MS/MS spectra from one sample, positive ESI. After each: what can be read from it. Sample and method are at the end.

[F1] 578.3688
81.0701 20.7 = C6H9+
85.0648 12.9 = C5H9O+
93.0699 15.9 = C7H9+
95.0492 12.2 = C6H7O+
95.0856 28.1 = C7H11+
107.0855 15.6 = C8H11+
109.1011 13.9 = C8H13+
113.0962 18.9 = C7H13O+
119.0854 17.6 = C9H11+
121.1011 11.8
125.0962 11.3 = C8H13O+
133.1011 14.0
135.0805 10.1 = C9H11O+
145.1009 13.7
157.1013 10.6 = C12H13+
165.1277 11.0 = C11H17O+
173.1324 11.0 = C13H17+
484.3420 17.9 = C30H46NO4+ loss of C2H6O4
528.3318 95.7 = C31H46NO6+ loss of CH6O2
546.3428 100.0 = C31H48NO7+ loss of CH4O
560.3580 12.0 = C32H50NO7+ loss of H2O
578.3738 25.0 = precursor
ID: The ion is C32H52NO8+. Confidence 0.98. Elutes at 11.4 min.

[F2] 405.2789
81.0700 17.6 = C6H9+
83.0853 8.2 = C6H11+
93.0697 6.1 = C7H9+
95.0856 18.2 = C7H11+
105.0695 5.9 = C8H9+
107.0855 12.5 = C8H11+
109.1012 20.8 = C8H13+
119.0852 8.1 = C9H11+
121.1007 7.0
123.0803 7.0
123.1165 7.4 = C9H15+
127.1115 14.9 = C8H15O+
133.1009 7.3
135.0809 6.3 = C9H11O+
135.1166 6.3 = C10H15+
145.1004 6.7
149.0956 8.2 = C10H13O+
173.0958 5.8 = C12H13O+
288.1493 6.5
303.1737 11.5 = C22H23O+ loss of C6H14O
387.2646 11.7
405.2784 100.0 = precursor
ID: Tentative composition C28H37O2+. Confidence 0.51. Elutes at 11.0 min.

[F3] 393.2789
81.0699 46.9 = C6H9+
83.0856 22.9 = C6H11+
85.0649 14.6 = C5H9O+
93.0698 21.3 = C7H9+
95.0855 53.7 = C7H11+
99.0804 16.4 = C6H11O+
107.0855 35.3 = C8H11+
109.1012 41.1 = C8H13+
119.0854 14.4 = C9H11+
121.1006 19.1
123.1165 21.9 = C9H15+
125.0959 14.0 = C8H13O+
133.1010 16.4
135.1168 23.0 = C10H15+
149.1327 14.1 = C11H17+
199.1112 16.9 = C14H15O+ loss of C13H22O
221.1324 13.4 = C17H17+ loss of C10H20O2
237.1270 30.1 = C17H17O+ loss of C10H20O
239.1076 24.4
263.1431 13.0 = C19H19O+ loss of C8H18O
375.2688 36.9 = C27H35O+ loss of H2O
393.2784 100.0 = precursor
ID: Tentative composition C27H37O2+. Confidence 0.77. Elutes at 11.1 min.

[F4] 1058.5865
140.1067 14.2 = C8H14NO+
144.1018 100.0 = C7H14NO2+
154.0863 11.4 = C8H12NO2+
158.1178 19.2 = C8H16NO2+
168.1016 17.4 = C9H14NO2+
172.0968 91.4 = C8H14NO3+
186.1121 37.8 = C9H16NO3+
240.1233 12.2
258.1335 52.0 = C12H20NO5+
272.1491 48.2 = C13H22NO5+
286.1650 47.8 = C14H24NO5+
301.1765 17.5
311.1954 16.7
315.1912 55.9 = C15H27N2O5+
329.2068 59.2 = C16H29N2O5+
343.1865 29.4
357.2019 27.3 = C17H29N2O6+
443.2365 17.7 = C33H31O+
457.2552 15.4
472.2686 12.5 = C27H38NO6+
486.2805 19.0 = C23H40N3O8+
1013.5669 23.5 = C48H81N6O17+ loss of CH3NO
ID: C49H84N7O18+; most likely C49H80N6O18 as [M+NH4]+. No structure assigned. Likely class: Peptidomimetics. Confidence 0.97. Elutes at 11.3 min.

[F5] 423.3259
81.0700 6.3 = C6H9+
83.0856 6.1 = C6H11+
95.0855 8.1 = C7H11+
97.1011 4.6 = C7H13+
107.0855 4.8 = C8H11+
109.1011 8.3 = C8H13+
171.0807 6.0 = C12H11O+
173.0960 16.6 = C12H13O+
183.1168 9.1 = C14H15+
199.1116 71.9 = C14H15O+
209.1328 6.6 = C16H17+
213.1273 8.5 = C15H17O+
223.1122 6.2 = C16H15O+
223.1478 8.9 = C17H19+
227.1430 7.1 = C16H19O+ loss of C13H24O
237.1273 26.0 = C17H17O+ loss of C12H26O
251.1432 9.7 = C18H19O+ loss of C11H24O
265.1586 29.5 = C19H21O+ loss of C10H22O
363.3058 4.9
377.3200 8.8 = C28H41+ loss of CH2O2
405.3153 77.4 = C29H41O+ loss of H2O
423.3274 100.0 = precursor
ID: The ion is C29H43O2+. Confidence 1.00. Elutes at 11.4 min.

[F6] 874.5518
81.0701 8.9 = C6H9+
83.0857 31.5 = C6H11+
85.0649 7.3 = C5H9O+
93.0699 14.8 = C7H9+
95.0859 5.7 = C7H11+
107.0858 7.8 = C8H11+
109.0647 47.5 = C7H9O+
111.0803 21.9 = C7H11O+
121.1011 100.0
137.0960 9.7 = C9H13O+
139.1115 46.3 = C9H15O+
149.0960 16.9 = C10H13O+
165.0908 40.8 = C10H13O2+
167.1067 92.2 = C10H15O2+
183.1016 50.7 = C10H15O3+
185.1171 43.4 = C10H17O3+
213.1475 5.7 = C12H21O3+
269.1748 6.6 = C15H25O4+
285.1690 54.5 = C15H25O5+
287.1853 62.0 = C15H27O5+
367.2104 7.0 = C20H31O6+
469.2760 6.6
ID: C45H80NO15+; most likely C45H76O15 as [M+NH4]+. No structure assigned. Confidence 0.95. Elutes at 11.4 min.

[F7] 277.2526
81.0700 34.3 = C6H9+ loss of C13H24O
83.0857 9.6 = C6H11+ loss of C13H22O
85.1008 6.8 = C6H13+ loss of C13H20O
87.0806 6.5 = C5H11O+ loss of C14H22
93.0697 8.4 = C7H9+ loss of C12H24O
95.0856 23.6 = C7H11+ loss of C12H22O
97.1010 8.2 = C7H13+ loss of C12H20O
105.0698 66.0 = C8H9+ loss of C11H24O
107.0858 9.2 = C8H11+ loss of C11H22O
109.1011 18.8 = C8H13+ loss of C11H20O
113.0961 56.0 = C7H13O+ loss of C12H20
119.0853 54.2 = C9H11+ loss of C10H22O
121.1011 9.7
133.1009 24.1
135.1167 6.6 = C10H15+ loss of C9H18O
147.1169 10.2 = C11H15+ loss of C8H18O
161.1324 100.0 = C12H17+ loss of C7H16O
175.1480 34.7 = C13H19+ loss of C6H14O
189.1639 13.0 = C14H21+ loss of C5H12O
193.1582 14.9 = C13H21O+ loss of C6H12
245.2265 22.4 = C18H29+ loss of CH4O
277.2524 15.9 = precursor
ID: The ion is C19H33O+. Confidence 0.98. Elutes at 11.6 min.

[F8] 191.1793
79.0542 4.5 = C6H7+ loss of C8H16
81.0701 9.4 = C6H9+ loss of C8H14
83.0858 8.3 = C6H11+ loss of C8H12
91.0544 2.5
93.0699 16.7 = C7H9+ loss of C7H14
95.0488 1.8
95.0855 75.3 = C7H11+ loss of C7H12
97.1012 5.8 = C7H13+ loss of C7H10
105.0703 2.4
107.0855 25.4 = C8H11+ loss of C6H12
109.1011 33.7 = C8H13+ loss of C6H10
121.1011 86.6
123.1165 4.4 = C9H15+ loss of C5H8
131.0856 1.8
133.1009 4.4
135.0803 3.2
135.1167 46.3 = C10H15+ loss of C4H8
145.1012 2.0
147.1172 2.1
149.1324 15.4 = C11H17+ loss of C3H6
173.1322 4.6
191.1792 100.0 = precursor
ID: The ion is C14H23+. Confidence 1.00. Elutes at 11.0 min.

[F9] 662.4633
81.0699 40.0 = C6H9+
93.0699 46.9 = C7H9+
95.0854 47.7 = C7H11+
105.0697 35.1 = C8H9+
107.0854 61.3 = C8H11+
109.1015 27.3 = C8H13+
119.0857 35.2 = C9H11+
121.1011 57.7
133.1012 33.6
139.1114 28.1 = C9H15O+
147.1169 39.2 = C11H15+
159.1168 26.5 = C12H15+
161.1323 42.0 = C12H17+
175.1486 26.6 = C13H19+
231.1378 39.9 = C15H19O2+
294.1695 51.9 = C16H24NO4+
312.1800 36.0 = C16H26NO5+
443.3148 33.8 = C28H43O4+
488.3367 35.4 = C29H46NO5+ loss of C9H18O3
506.3481 100.0 = C29H48NO6+ loss of C9H16O2
626.4414 68.5 = C38H60NO6+ loss of 2 H2O
644.4518 46.4 = C38H62NO7+ loss of H2O
ID: The ion is C38H64NO8+. Confidence 0.99. Elutes at 11.4 min.

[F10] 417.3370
81.0700 65.0 = C6H9+
83.0856 23.2 = C6H11+
85.0649 19.2 = C5H9O+
93.0699 39.7 = C7H9+
95.0855 83.5 = C7H11+
99.0441 100.0
105.0699 24.6 = C8H9+
107.0855 48.1 = C8H11+
109.1012 49.6 = C8H13+
119.0856 30.6 = C9H11+
121.1011 25.7
123.1169 25.2 = C9H15+
133.1012 28.7
135.1167 18.6 = C10H15+
145.1010 23.1
147.1169 23.3 = C11H15+
149.1326 19.1 = C11H17+
159.1166 20.1 = C12H15+
189.1638 20.8 = C14H21+
381.3151 29.1 = C27H41O+ loss of 2 H2O
399.3254 46.5 = C27H43O2+ loss of H2O
417.3343 50.6 = precursor
ID: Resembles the [M+H-H2O]+ spectrum of Panaxatriol (CC1(C)CCCC(C)(C2CCC3(C)C2C(O)CC2C4(C)CCC(O)C(C)(C)C4C(O)CC23C)O1, m/z 459.3833); the precursor differs by -C3H6. Ion formula C27H45O3+. The link is tentative. Elutes at 11.8 min.

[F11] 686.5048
81.0700 6.5 = C6H9+
85.1014 15.0 = C6H13+
89.0596 19.0 = C4H9O2+
93.0701 6.6 = C7H9+
95.0856 5.0 = C7H11+
107.0854 9.1 = C8H11+
109.0646 5.8 = C7H9O+
109.1012 6.4 = C8H13+
117.0546 100.0 = C5H9O3+
119.0856 6.9 = C9H11+
121.1012 6.0
123.0806 5.2
133.0857 14.1
133.1011 4.7
135.1165 5.0 = C10H15+
149.0962 4.3 = C10H13O+
159.1169 4.5 = C12H15+
161.0815 5.9 = C7H13O4+
165.1278 4.5 = C11H17O+
177.1127 6.1 = C8H17O4+
255.2319 80.3 = C16H31O2+
686.5132 21.2
ID: C34H72NO12+; most likely C34H68O12 as [M+NH4]+. No structure assigned. Likely class: Fatty Acyls. Confidence 0.95. Elutes at 11.0 min.
Ranked candidates for C34H68O12 [M+NH4]+: 45% CCCCCCCCCCCCCC(=O)OCCOCCOCCOCCOCCOCCOCCOCCOCCOCCO; 55% something else

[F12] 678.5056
81.0700 10.4 = C6H9+
84.0809 43.0 = C5H10N+
93.0700 8.9 = C7H9+
95.0855 13.5 = C7H11+
105.0699 7.0 = C8H9+
107.0854 13.7 = C8H11+
109.1012 24.3 = C8H13+
119.0855 10.9 = C9H11+
121.1011 10.3
133.1010 11.4
135.1168 7.4 = C10H15+
137.1325 9.9 = C10H17+
147.1167 8.6 = C11H15+
159.1164 7.6 = C12H15+
175.1474 10.7 = C13H19+
211.1691 9.8 = C13H23O2+
249.1849 16.7 = C16H25O2+
267.1954 100.0 = C16H27O3+
332.2586 9.1 = C21H34NO2+
350.2692 20.9 = C21H36NO3+
412.3180 13.2
661.4779 56.3 = C38H65N2O7+ loss of NH3
ID: The ion is best explained as C38H68N3O7+. Elutes at 11.7 min.

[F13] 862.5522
83.0856 34.2 = C6H11+
93.0699 13.2 = C7H9+
103.0390 4.7 = C4H7O3+
107.0855 6.0 = C8H11+
109.0648 5.7 = C7H9O+
111.0804 25.4 = C7H11O+
121.1011 91.1
123.0804 2.8
125.0596 3.0
129.0910 2.9
139.1116 36.3 = C9H15O+
141.0908 5.7 = C8H13O2+
149.0960 23.6 = C10H13O+
167.1066 100.0 = C10H15O2+
185.1171 54.6 = C10H17O3+
203.1271 2.5
213.1482 4.2 = C12H21O3+
255.1590 3.5
269.1745 6.4 = C15H25O4+
273.1695 31.0 = C14H25O5+
287.1851 52.8 = C15H27O5+
351.2162 2.7
ID: The ion is C44H80NO15+. Confidence 0.93. Elutes at 11.2 min.

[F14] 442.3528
79.0544 15.8 = C6H7+
81.0701 27.7 = C6H9+
83.0857 15.5 = C6H11+
90.0550 66.4 = C3H8NO2+
91.0543 13.1 = C7H7+
93.0698 14.8 = C7H9+
95.0856 28.6 = C7H11+
107.0855 22.0 = C8H11+
108.0810 16.5 = C7H10N+
109.1012 18.9 = C8H13+
117.0546 31.6 = C5H9O3+
121.1011 14.1
123.0804 41.1
134.0963 15.3 = C9H12N+
135.0803 17.6 = C9H11O+
140.1067 13.9 = C8H14NO+
152.1070 78.7 = C9H14NO+
170.1175 78.8 = C9H16NO2+
188.1282 57.8 = C9H18NO3+
340.2845 16.9 = C20H38NO3+ loss of C5H10O2
424.3418 100.0 = C25H46NO4+ loss of H2O
442.3524 57.8 = precursor
ID: The ion is C25H48NO5+. Confidence 0.93. Elutes at 11.0 min.

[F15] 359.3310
81.0699 19.3 = C6H9+
83.0855 6.0 = C6H11+
93.0699 20.1 = C7H9+
95.0854 23.0 = C7H11+
97.0647 10.3 = C6H9O+
97.1012 4.3 = C7H13+
99.0805 4.5 = C6H11O+
107.0854 13.8 = C8H11+
109.1011 100.0 = C8H13+
119.0852 8.9 = C9H11+
121.1012 8.8
123.1167 9.6 = C9H15+
133.1012 8.5
135.1169 14.9 = C10H15+
147.1171 5.5 = C11H15+
149.1325 6.4 = C11H17+
159.1172 6.7 = C12H15+
161.1328 3.8
173.1321 4.2 = C13H17+ loss of C12H26O
303.2678 6.2 = C21H35O+ loss of C4H8
341.3199 5.8 = C25H41+ loss of H2O
359.3307 15.5 = precursor
ID: The ion is C25H43O+. Confidence 0.99. Elutes at 11.7 min.

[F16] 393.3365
81.0699 53.7 = C6H9+
83.0855 23.4 = C6H11+
85.0649 18.0 = C5H9O+
93.0697 24.5 = C7H9+
95.0855 63.5 = C7H11+
97.0649 19.8 = C6H9O+
97.1011 15.3 = C7H13+
107.0854 29.1 = C8H11+
109.1011 57.9 = C8H13+
119.0853 16.7 = C9H11+
121.1009 24.3
123.1167 22.4 = C9H15+
125.0962 14.7 = C8H13O+
133.1010 14.9
135.1168 23.7 = C10H15+
149.0959 21.1 = C10H13O+
149.1325 17.3 = C11H17+
159.1166 22.9 = C12H15+
233.1899 52.5 = C16H25O+ loss of C9H20O2
277.2161 100.0 = C18H29O2+ loss of C7H16O
375.3241 32.6
393.3371 51.2 = precursor
ID: The ion is C25H45O3+. Confidence 0.99. Elutes at 11.5 min.

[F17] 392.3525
81.0702 18.6 = C6H9+
83.0856 11.0 = C6H11+
93.0699 8.3 = C7H9+
95.0856 20.4 = C7H11+
97.1011 7.5 = C7H13+
107.0856 24.6 = C8H11+
109.1011 32.8 = C8H13+
119.0855 11.3 = C9H11+
121.1012 11.3
123.1170 13.2 = C9H15+
125.0964 24.7 = C8H13O+
127.1116 17.8 = C8H15O+
133.1010 9.5
135.1167 7.7 = C10H15+
143.1067 100.0 = C8H15O2+
145.1011 10.0
147.1170 11.4 = C11H15+
159.1170 27.9 = C12H15+
235.2063 8.0 = C16H27O+ loss of C9H19NO
271.2419 45.6
357.3150 25.4 = C25H41O+ loss of H2O + NH3
375.3250 19.5 = C25H43O2+ loss of NH3
ID: Tentative composition C25H46NO2+. Confidence 0.72. Elutes at 11.8 min.

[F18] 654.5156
81.0700 9.0 = C6H9+
83.0859 5.2 = C6H11+
85.0648 5.6 = C5H9O+
89.0597 17.1
91.0542 5.0 = C7H7+
93.0699 9.5 = C7H9+
95.0491 4.9 = C6H7O+
95.0855 8.8 = C7H11+
97.0648 4.9 = C6H9O+
105.0699 7.0 = C8H9+
107.0856 7.8 = C8H11+
109.0647 4.9 = C7H9O+
109.1013 10.3 = C8H13+
119.0855 10.2 = C9H11+
121.1011 9.7
125.0960 5.5 = C8H13O+
133.0862 9.9
133.1014 5.2
145.1011 6.3
147.1168 6.9 = C11H15+
159.1170 5.5 = C12H15+
311.2944 100.0 = C20H39O2+
ID: C34H72NO10+; most likely C34H68O10 as [M+NH4]+. No structure assigned. Confidence 0.96. Elutes at 12.0 min.
Ranked candidates for C34H68O10 [M+NH4]+: 26% CCCCCCCCCCCCCCCCCC(=O)OCCOCCOCCOCCOCCOCCOCCOCCO; 74% something else

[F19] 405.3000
81.0700 9.8 = C6H9+
83.0856 6.6 = C6H11+
85.0648 15.4 = C5H9O+
89.0596 4.3
95.0855 9.4 = C7H11+
97.0648 4.1 = C6H9O+
97.1012 3.3
107.0855 7.1 = C8H11+
109.0650 3.6
109.1011 4.1 = C8H13+
121.1011 6.6
163.1479 11.2 = C12H19+
173.1323 5.2 = C13H17+
177.1272 8.1 = C12H17O+
181.1587 7.1 = C12H21O+
191.1065 20.4 = C12H15O2+
203.1429 8.7 = C14H19O+
259.1902 13.8 = C14H27O4+ loss of C11H14
289.2160 100.0 = C19H29O2+ loss of C6H12O2
345.2790 3.5
373.2733 21.7 = C24H37O3+ loss of CH4O
405.2998 11.0 = precursor
ID: The ion is C25H41O4+. Confidence 0.97. Elutes at 11.6 min.

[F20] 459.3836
81.0700 6.5 = C6H9+
83.0857 6.7 = C6H11+
93.0699 6.0 = C7H9+
95.0855 8.4 = C7H11+
97.1012 5.2 = C7H13+
107.0856 6.7 = C8H11+
109.1013 9.8 = C8H13+
119.0855 4.7 = C9H11+
121.1011 17.7
123.1167 3.8 = C9H15+
133.1008 3.8
135.1169 3.9 = C10H15+
145.1012 3.8
147.1173 4.8 = C11H15+
149.1321 3.9 = C11H17+
159.1163 3.5 = C12H15+
161.1323 3.3 = C12H17+
301.2161 4.4 = C20H29O2+ loss of C10H22O
321.2788 21.0 = C21H37O2+ loss of C9H14O
423.3649 4.4
441.3772 7.0
459.3837 100.0 = precursor
ID: The ion is C30H51O3+. Confidence 1.00. Elutes at 11.7 min.

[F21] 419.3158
81.0700 52.2 = C6H9+
83.0857 61.6 = C6H11+
95.0855 100.0 = C7H11+
97.1007 34.8 = C7H13+
107.0857 46.0 = C8H11+
109.0642 32.9 = C7H9O+
109.1011 44.3 = C8H13+
173.0961 79.0 = C12H13O+
199.1120 53.3 = C14H15O+
213.1271 54.1 = C15H17O+
227.1413 26.3
237.1270 47.9
249.1271 36.6
257.1895 40.8 = C18H25O+ loss of C8H18O3
259.1693 62.2 = C17H23O2+ loss of C9H20O2
263.1430 92.6
275.1989 29.0
317.1893 49.2
345.2754 31.0
369.2776 39.5 = C25H37O2+ loss of CH6O2
387.2911 48.9
401.2837 63.8
ID: The ion is C26H43O4+. Confidence 0.97. Elutes at 11.1 min.

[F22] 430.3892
81.0700 23.7 = C6H9+
83.0857 26.9 = C6H11+
85.0648 10.6 = C5H9O+
93.0699 10.8 = C7H9+
95.0855 28.1 = C7H11+
97.0648 8.2 = C6H9O+
97.1013 9.7 = C7H13+
107.0855 13.2 = C8H11+
109.1011 22.1 = C8H13+
111.1168 7.8 = C8H15+
115.0754 44.7 = C6H11O2+
121.1011 12.2
123.1168 10.9 = C9H15+
135.1167 7.9 = C10H15+
149.1326 8.4 = C11H17+
223.2056 9.1 = C15H27O+
239.2008 10.0
251.2003 11.6
253.2165 8.2
311.2944 19.7 = C20H39O2+ loss of C5H13NO2
377.3414 100.0 = C25H45O2+ loss of 2 H2O + NH3
395.3512 13.4 = C25H47O3+ loss of H2O + NH3
ID: C25H52NO4+; most likely C25H48O4 as [M+NH4]+. No structure assigned. Confidence 0.96. Elutes at 11.0 min.

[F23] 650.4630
93.0699 8.8 = C7H9+
95.0493 9.6 = C6H7O+
107.0857 9.9 = C8H11+
111.0804 32.8 = C7H11O+
119.0855 17.6 = C9H11+
121.1013 14.3
135.1168 14.9 = C10H15+
139.0752 14.0 = C8H11O2+
142.0863 14.1 = C7H12NO2+
147.1168 20.4 = C11H15+
156.1020 100.0 = C8H14NO2+
175.1118 15.7 = C12H15O+
179.1430 13.8 = C12H19O+
185.1324 13.1 = C14H17+
241.1587 11.0 = C17H21O+
258.1852 15.0 = C17H24NO+
438.2940 9.7
456.3102 18.9
474.3215 40.1 = C28H44NO5+ loss of C9H20O3
578.4193 17.5 = C37H56NO4+ loss of H8O4
596.4312 45.0 = C37H58NO5+ loss of 3 H2O
614.4418 45.0 = C37H60NO6+ loss of 2 H2O
ID: Tentative composition C37H64NO8+. Confidence 0.84. Elutes at 11.9 min.

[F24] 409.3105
81.0700 19.2 = C6H9+
83.0855 11.5 = C6H11+
93.0698 9.3 = C7H9+
95.0855 33.6 = C7H11+
97.0644 9.9 = C6H9O+
107.0852 10.6 = C8H11+
109.1012 18.1 = C8H13+
119.0854 8.4 = C9H11+
121.1009 8.1
123.1167 10.7 = C9H15+
133.1010 8.6
135.1161 6.8 = C10H15+
149.1323 8.6 = C11H17+
173.0959 10.0 = C12H13O+
209.1317 8.1 = C16H17+
223.1115 9.1 = C16H15O+ loss of C12H26O
265.1590 13.2 = C19H21O+ loss of C9H20O
267.1749 18.0 = C19H23O+ loss of C9H18O
277.2520 7.7 = C19H33O+ loss of C9H8O
283.1688 16.0 = C19H23O2+ loss of C9H18
391.2960 21.3
409.3092 100.0 = precursor
ID: The ion is C28H41O2+. Confidence 0.99. Elutes at 11.6 min.

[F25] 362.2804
81.0701 2.2
85.0649 2.4
86.0350 100.0
95.0855 8.2 = C7H11+
109.1012 6.2 = C8H13+
121.1012 5.3
135.1165 5.5 = C10H15+
144.1131 65.8 = C6H14N3O+
170.0923 91.2 = C7H12N3O2+ loss of C14H24
191.1793 31.2 = C14H23+ loss of C7H13N3O2
362.2800 33.2 = precursor
ID: C21H36N3O2+; most likely C21H35N3O2 as [M+H]+. No structure assigned. Confidence 0.80. Elutes at 11.4 min.

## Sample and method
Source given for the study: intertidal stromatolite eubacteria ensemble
Mass spectrometer: Q Exactive
Preparation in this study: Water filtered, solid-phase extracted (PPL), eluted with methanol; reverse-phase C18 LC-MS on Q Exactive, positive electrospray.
Setting: stromatolite barrage pool
Extract: methanol (100%)
Material: pool water (dissolved organic matter)
Method: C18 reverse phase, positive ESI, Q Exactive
Site: S7
Project: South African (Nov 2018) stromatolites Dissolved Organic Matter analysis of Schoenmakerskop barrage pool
